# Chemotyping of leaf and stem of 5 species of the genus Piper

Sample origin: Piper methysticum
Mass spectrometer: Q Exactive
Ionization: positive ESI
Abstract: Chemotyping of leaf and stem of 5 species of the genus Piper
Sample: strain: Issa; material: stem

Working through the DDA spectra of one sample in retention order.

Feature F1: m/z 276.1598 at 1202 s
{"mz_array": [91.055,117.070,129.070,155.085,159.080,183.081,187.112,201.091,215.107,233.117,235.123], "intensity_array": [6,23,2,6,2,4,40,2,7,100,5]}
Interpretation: Ion formula C16H22NO3+; adduct and structure open. Confidence 0.97.
Peaks:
- 233.117 C14H17O3+ (C2H5N lost)
- 215.107 C14H15O2+ (C2H7NO lost)
- 187.112 C13H15O+ (C3H7NO2 lost)
- 183.081 C13H11O+ (C3H11NO2 lost)
- 155.085 C12H11+
- 117.070 C9H9+
- 91.055 C7H7+

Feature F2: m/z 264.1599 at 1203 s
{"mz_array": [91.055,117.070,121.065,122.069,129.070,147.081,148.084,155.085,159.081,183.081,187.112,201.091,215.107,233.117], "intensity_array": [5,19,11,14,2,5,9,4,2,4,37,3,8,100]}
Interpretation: Ion formula C15H22NO3+; adduct and structure open. Confidence 0.98.
Peaks:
- 233.117 C14H17O3+ (CH5N lost)
- 215.107 C14H15O2+ (CH7NO lost)
- 187.112 C13H15O+ (C2H7NO2 lost)
- 155.085 C12H11+
- 147.081 C10H11O+
- 121.065 C8H9O+
- 117.070 C9H9+
- 91.055 C7H7+

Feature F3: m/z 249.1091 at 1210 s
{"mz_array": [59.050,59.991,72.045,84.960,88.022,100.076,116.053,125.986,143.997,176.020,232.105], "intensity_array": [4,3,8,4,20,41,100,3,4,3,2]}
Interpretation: Likely formula C10H20N2OS2 ([M+H]+, ion C10H21N2OS2+). Confidence 0.97.
Peaks:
- 116.053 C5H10NS+
- 100.076 C5H10NO+
- 88.022 C3H6NS+
- 72.045 C3H6NO+
Structure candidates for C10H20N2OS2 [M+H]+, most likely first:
- CCN(CC)C(=O)SC(=S)N(CC)CC (in silico) 0.21
- none of these 0.79

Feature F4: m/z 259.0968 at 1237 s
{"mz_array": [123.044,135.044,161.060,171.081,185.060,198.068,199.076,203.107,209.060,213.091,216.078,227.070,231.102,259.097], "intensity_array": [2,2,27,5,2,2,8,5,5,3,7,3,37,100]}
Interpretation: C15H14O4, seen as [M+H]+. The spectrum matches Yangonin, COc1ccc(C=Cc2cc(OC)cc(=O)o2)cc1 (MSI level 2). Isomers are not excluded.
Peaks:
- 259.097 C15H15O4+ precursor
- 231.102 C14H15O3+ (CO lost)
- 227.070 C14H11O3+ (CH4O lost)
- 216.078 C13H12O3+•
- 213.091 C14H13O2+ (CH2O2 lost)
- 209.060 C14H9O2+ (CH6O2 lost)
- 203.107 C13H15O2+ (C2O2 lost)
- 199.076 C13H11O2+ (C2H4O2 lost)
- 185.060 C12H9O2+ (C3H6O2 lost)
- 171.081 C12H11O+ (C3H4O3 lost)
- 161.060 C10H9O2+ (C5H6O2 lost)
- 135.044 C8H7O2+
- 123.044 C7H7O2+

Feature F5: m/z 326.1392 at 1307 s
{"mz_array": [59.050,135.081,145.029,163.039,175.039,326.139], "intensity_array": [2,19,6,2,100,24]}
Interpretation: Ion formula C19H20NO4+; adduct and structure open. Likely class: Cinnamic acids and derivatives. Confidence 1.00.
Peaks:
- 326.139 C19H20NO4+ precursor
- 175.039 C10H7O3+
- 145.029 C9H5O2+
- 135.081 C9H11O+
